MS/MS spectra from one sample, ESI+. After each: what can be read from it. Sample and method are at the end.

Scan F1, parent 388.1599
[358.1352 = 134 / 249.0597 = 123 C9H13O8+ (C8H13NO lost) / 231.0496 = 400 C9H11O7+ (C8H15NO2 lost) / 182.0533 = 126 / 181.0494 = 176 C9H9O4+ / 168.0736 = 61 / 167.0708 = 109 C9H11O3+ / 152.0430 = 58 / 151.0394 = 109 C8H7O3+ / 145.0494 = 601 C6H9O4+ / 138.0630 = 476 / 137.0596 = 810 C8H9O2+ / 127.0391 = 1000 C6H7O3+ / 122.0370 = 102 C7H6O2+• / 109.0289 = 132 C6H5O2+ / 105.0702 = 789 C8H9+ / 105.0186 = 258 C3H5O4+ / 99.0445 = 253 C5H7O2+ / 97.0288 = 633 C5H5O2+ / 87.0081 = 296 C3H3O3+ / 85.0289 = 515 C4H5O2+ / 81.0341 = 307 C5H5O+ / 79.0549 = 69 C6H7+ / 71.0500 = 100 C4H7O+ / 70.0659 = 114 / 69.0342 = 349 C4H5O+ / 57.0343 = 91 C3H5O+ / 55.0187 = 55 C3H3O+]
Assignment: Ion C17H26NO9+, likely [M+NH4]+ of C17H22O9; structure open. Likely class: Organooxygen compounds. Collision energy 27.5.
Candidates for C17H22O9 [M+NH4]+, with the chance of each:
0.19 O=C(O)CC(=O)OCC1OC(OCCc2ccccc2)C(O)C(O)C1O (in silico)
0.81 none of these

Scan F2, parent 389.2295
[389.2294 = 1000 precursor / 366.1431 = 23 / 349.1305 = 24 / 348.1325 = 17 / 308.3857 = 11 / 157.1011 = 15 C12H13+ / 143.0852 = 12 C11H11+ / 133.1010 = 16 C10H13+ / 105.0704 = 25 C8H9+ / 100.9849 = 11 CH2NaO4+ / 95.0860 = 12 C7H11+ / 93.0705 = 15 C7H9+ / 91.0549 = 17 C7H7+ / 81.0706 = 23 C6H9+ / 77.9363 = 10 / 69.0704 = 13 C5H9+ / 67.0551 = 17 C5H7+ / 62.9353 = 10 / 56.9654 = 10]
Assignment: Ion C21H34NaO5+, likely [M+Na]+ of C21H34O5; structure open. Likely class: Steroids and steroid derivatives. Collision energy 27.5.
Candidates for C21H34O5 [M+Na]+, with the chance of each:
0.33 CC12CCC(O)CC1CCC1C2C(O)CC2(C)C1CCC2(O)C(=O)CO
0.67 none of these

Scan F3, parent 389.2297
[389.2296 = 1000 precursor / 333.1910 = 8 / 319.0778 = 5 / 199.9202 = 5 / 187.1482 = 10 C14H19+ / 176.9998 = 5 / 161.0107 = 5 / 145.1010 = 13 C11H13+ / 133.1009 = 8 C10H13+ / 131.0855 = 6 C10H11+ / 129.0700 = 5 C10H9+ / 119.0860 = 13 C9H11+ / 109.1011 = 11 C8H13+ / 107.0859 = 12 C8H11+ / 105.0705 = 16 C8H9+ / 95.0859 = 14 C7H11+ / 95.0495 = 7 C6H7O+ / 93.0705 = 10 C7H9+ / 91.0550 = 8 C7H7+ / 81.0704 = 12 C6H9+ / 79.0551 = 10 C6H7+ / 69.0706 = 10 C5H9+ / 67.0550 = 14 C5H7+ / 56.9657 = 10 / 55.0550 = 7 C4H7+]
Assignment: Ion C21H34NaO5+, likely [M+Na]+ of C21H34O5; structure open. Likely class: Prenol lipids. Collision energy 27.5.
Candidates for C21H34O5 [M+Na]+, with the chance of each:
0.08 CC12CCC(O)CC1CCC1C2C(O)CC2(C)C1CCC2(O)C(=O)CO
0.06 C=C1C(O)CC2C(C)(C)C(O)CCC2(C)C1CC=C(CCO)C(=O)OC (in silico)
0.86 none of these

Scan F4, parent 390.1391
[124.0758 = 1000 C7H10NO+ / 96.0812 = 171 C6H10N+ / 81.0579 = 48 / 79.0549 = 53 C6H7+]
Assignment: Ion formula C16H24NO10+; adduct and structure open. Collision energy 27.5.

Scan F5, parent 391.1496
[391.1499 = 208 precursor / 373.1394 = 288 C19H21N2O6+ (H2O lost) / 359.1237 = 309 C18H19N2O6+ (CH4O lost) / 341.1130 = 108 C18H17N2O5+ (CH6O2 lost) / 331.1287 = 248 C17H19N2O5+ (C2H4O2 lost) / 313.1180 = 1000 C17H17N2O4+ (C2H6O3 lost) / 301.1180 = 54 C16H17N2O4+ (C3H6O3 lost) / 295.1077 = 173 C17H15N2O3+ (C2H8O4 lost) / 285.1231 = 121 C16H17N2O3+ (C3H6O4 lost) / 267.1127 = 260 C16H15N2O2+ (C3H8O5 lost) / 257.1284 = 88 C15H17N2O2+ (C4H6O5 lost) / 255.1128 = 54 C15H15N2O2+ (C4H8O5 lost) / 253.0974 = 120 C15H13N2O2+ (C4H10O5 lost) / 245.1284 = 244 C14H17N2O2+ (C5H6O5 lost) / 241.0974 = 58 C14H13N2O2+ (C5H10O5 lost) / 239.1176 = 190 C15H15N2O+ (C4H8O6 lost) / 225.1022 = 273 C14H13N2O+ (C5H10O6 lost) / 225.0683 = 47 / 213.1020 = 53 C13H13N2O+ (C6H10O6 lost) / 212.0930 = 42 / 211.0865 = 97 C13H11N2O+ (C6H12O6 lost)]
Assignment: Ion C19H23N2O7+, likely [M+H]+ of C19H22N2O7; structure open. Collision energy 27.5.
Candidates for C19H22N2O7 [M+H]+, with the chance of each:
0.16 Cc1c(C=O)[nH]c(Cc2[nH]c(C(=O)O)c(C)c2CCC(=O)O)c1CCC(=O)O
0.84 none of these

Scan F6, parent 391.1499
[391.1489 = 70 precursor / 373.1416 = 53 / 305.1491 = 260 C16H21N2O4+ (C3H2O3 lost) / 287.1389 = 1000 C16H19N2O3+ (C3H4O4 lost) / 270.1313 = 45 / 269.1285 = 919 C16H17N2O2+ (C3H6O5 lost) / 259.1443 = 104 C15H19N2O2+ (C4H4O5 lost) / 254.1054 = 51 / 241.1333 = 241 C15H17N2O+ (C4H6O6 lost) / 241.0974 = 78 C14H13N2O2+ (C5H10O5 lost) / 226.1095 = 126 C14H14N2O+• / 225.1015 = 64 C14H13N2O+ (C5H10O6 lost) / 213.1018 = 62 C13H13N2O+ (C6H10O6 lost) / 164.0706 = 400 C9H10NO2+ / 148.0755 = 42 C9H10NO+ / 146.0600 = 51 C9H8NO+ / 136.0757 = 941 C8H10NO+ / 124.0759 = 400 C7H10NO+ / 120.0808 = 48 C8H10N+ / 118.0651 = 50 C8H8N+ / 108.0811 = 174 C7H10N+ / 94.0655 = 44 C6H8N+ / 67.0550 = 45 C5H7+]
Assignment: Best ion formula, uncertain: C19H23N2O7+. Collision energy 27.5.

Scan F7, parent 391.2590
[391.2590 = 1000 precursor / 374.2317 = 141 C22H32NO4+ (NH3 lost) / 347.2694 = 81 C21H35N2O2+ (CO2 lost) / 293.1856 = 617 C16H25N2O3+ (C6H10O lost) / 277.1547 = 581 C15H21N2O3+ (C7H14O lost) / 260.1280 = 184 C15H18NO3+ (C7H17NO lost) / 259.1446 = 78 C15H19N2O2+ (C7H16O2 lost) / 234.1490 = 118 C14H20NO2+ (C8H15NO2 lost) / 233.1649 = 285 C14H21N2O+ (C8H14O3 lost) / 231.1488 = 70 C14H19N2O+ (C8H16O3 lost) / 219.1494 = 96 C13H19N2O+ (C9H16O3 lost) / 191.0939 = 71 C11H13NO2+• / 190.1592 = 123 C13H20N+ / 188.1432 = 132 C13H18N+ / 176.1434 = 134 C12H18N+ / 162.1277 = 573 C11H16N+ / 149.0232 = 82 C8H5O3+ / 148.1123 = 112 C10H14N+ / 134.0965 = 524 C9H12N+ / 119.0859 = 83 C9H11+ / 105.0702 = 69 C8H9+ / 95.0860 = 79 C7H11+ / 93.0704 = 129 C7H9+ / 91.0547 = 69 C7H7+ / 81.0706 = 98 C6H9+ / 79.0550 = 70 C6H7+ / 72.0451 = 187 C3H6NO+ / 67.0551 = 72 C5H7+]
Assignment: Best ion formula, uncertain: C22H35N2O4+. Collision energy 27.5.

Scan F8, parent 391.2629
[373.2530 = 249 C27H33O+ (H2O lost) / 221.1324 = 224 C17H17+ (C10H18O2 lost) / 209.1326 = 274 C16H17+ (C11H18O2 lost) / 207.1172 = 306 C16H15+ (C11H20O2 lost) / 195.1165 = 296 C15H15+ (C12H20O2 lost) / 183.1166 = 278 C14H15+ / 179.0854 = 245 C14H11+ / 171.1166 = 376 C13H15+ / 169.1012 = 312 C13H13+ / 159.1166 = 256 C12H15+ / 157.1013 = 516 C12H13+ / 155.0856 = 258 C12H11+ / 145.1012 = 633 C11H13+ / 143.0858 = 462 C11H11+ / 142.0778 = 254 C11H10+• / 133.1013 = 283 C10H13+ / 131.0857 = 412 C10H11+ / 121.1014 = 290 C9H13+ / 119.0857 = 785 C9H11+ / 107.0859 = 425 C8H11+ / 105.0703 = 1000 C8H9+ / 95.0860 = 332 C7H11+ / 95.0497 = 577 C6H7O+ / 93.0704 = 502 C7H9+ / 91.0547 = 570 C7H7+ / 81.0706 = 584 C6H9+ / 79.0548 = 340 C6H7+ / 67.0550 = 240 C5H7+]
Assignment: Formula only (level 4): ion C27H35O2+; adduct uncertain. Collision energy 27.5.

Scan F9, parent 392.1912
[231.0499 = 92 C9H11O7+ (C8H19NO2 lost) / 159.0287 = 69 C6H7O5+ / 145.0495 = 155 C6H9O4+ / 127.0391 = 296 C6H7O3+ / 109.1015 = 531 C8H13+ / 109.0287 = 117 C6H5O2+ / 105.0186 = 305 C3H5O4+ / 99.0443 = 40 C5H7O2+ / 97.0289 = 188 C5H5O2+ / 87.0082 = 182 C3H3O3+ / 85.0290 = 447 C4H5O2+ / 81.0706 = 116 C6H9+ / 81.0341 = 130 C5H5O+ / 69.9496 = 52 / 69.0343 = 178 C4H5O+ / 67.0550 = 1000 C5H7+]
Assignment: Ion C17H30NO9+, likely [M+NH4]+ of C17H26O9; structure open. Likely class: Fatty Acyls. Collision energy 27.5.

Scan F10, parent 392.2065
[392.2061 = 1000 precursor / 374.1964 = 244 C21H28NO5+ (H2O lost) / 252.0859 = 145 C12H14NO5+ (C9H16O lost) / 217.1588 = 328 C15H21O+ (C6H9NO5 lost) / 199.1480 = 433 C15H19+ (C6H11NO6 lost) / 188.0558 = 188 C7H10NO5+ / 173.1325 = 497 C13H17+ / 161.0960 = 139 C11H13O+ / 158.1082 = 114 C12H14+• / 157.1011 = 299 C12H13+ / 154.0500 = 136 C7H8NO3+ / 145.1011 = 194 C11H13+ / 143.0857 = 281 C11H11+ / 142.0777 = 103 C11H10+• / 140.0342 = 134 C6H6NO3+ / 133.1011 = 469 C10H13+ / 131.0856 = 436 C10H11+ / 121.1012 = 107 C9H13+ / 119.0858 = 307 C9H11+ / 117.0703 = 105 C9H9+ / 114.0188 = 153 C4H4NO3+ / 110.0606 = 116 C6H8NO+ / 107.0860 = 180 C8H11+ / 105.0703 = 398 C8H9+ / 93.0704 = 170 C7H9+ / 91.0547 = 235 C7H7+ / 86.0970 = 209 C5H12N+ / 79.0548 = 204 C6H7+]
Assignment: Ion C21H30NO6+, likely [M+H]+ of C21H29NO6; structure open. Collision energy 27.5.

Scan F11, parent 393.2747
[376.2469 = 92 / 261.2209 = 99 C18H29O+ (C4H8N2O3 lost) / 159.1171 = 89 C12H15+ / 149.1326 = 110 C11H17+ / 145.1009 = 105 C11H13+ / 135.1168 = 85 C10H15+ / 133.1012 = 74 C10H13+ / 133.0608 = 1000 C4H9N2O3+ / 131.0858 = 79 C10H11+ / 123.1171 = 106 C9H15+ / 121.1012 = 145 C9H13+ / 119.0859 = 147 C9H11+ / 116.0345 = 115 C4H6NO3+ / 109.1015 = 195 C8H13+ / 107.0859 = 143 C8H11+ / 105.0702 = 110 C8H9+ / 95.0861 = 370 C7H11+ / 93.0705 = 237 C7H9+ / 91.0547 = 129 C7H7+ / 88.0399 = 707 C3H6NO2+ / 87.0559 = 661 C3H7N2O+ / 81.0706 = 395 C6H9+ / 79.0549 = 170 C6H7+ / 74.0244 = 231 C2H4NO2+ / 70.0294 = 143 C3H4NO+ / 69.0707 = 112 C5H9+ / 67.0551 = 276 C5H7+ / 55.0550 = 83 C4H7+]
Assignment: Ion C22H37N2O4+, likely [M+H]+ of C22H36N2O4; structure open. Likely class: Carboxylic acids and derivatives. Collision energy 27.5.

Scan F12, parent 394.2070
[231.0499 = 160 / 189.0396 = 40 C7H9O6+ / 159.0290 = 161 C6H7O5+ / 145.0496 = 348 C6H9O4+ / 127.0391 = 667 C6H7O3+ / 111.1173 = 41 C8H15+ / 109.0288 = 235 C6H5O2+ / 105.0186 = 647 C3H5O4+ / 99.0444 = 133 C5H7O2+ / 97.0288 = 302 C5H5O2+ / 87.0083 = 441 C3H3O3+ / 85.0290 = 1000 C4H5O2+ / 81.0341 = 188 C5H5O+ / 73.0291 = 65 C3H5O2+ / 69.0707 = 294 C5H9+ / 69.0343 = 340 C4H5O+ / 61.0293 = 63 C2H5O2+ / 57.0344 = 63 C3H5O+ / 55.0551 = 51 C4H7+ / 55.0187 = 77 C3H3O+ / 53.0394 = 60 C4H5+]
Assignment: Ion C17H32NO9+, likely [M+NH4]+ of C17H28O9; structure open. Collision energy 27.5.
Candidates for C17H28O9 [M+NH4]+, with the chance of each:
0.14 C=CCCCCCCOC1OC(COC(=O)CC(=O)O)C(O)C(O)C1O (in silico)
0.86 none of these

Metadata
Species named by the depositors: Sesbania cannabina
Mass spectrometer: Q Exactive
Data set: Reference metabolome of Sesbania cannabina, several tissues, redundant spectra removed
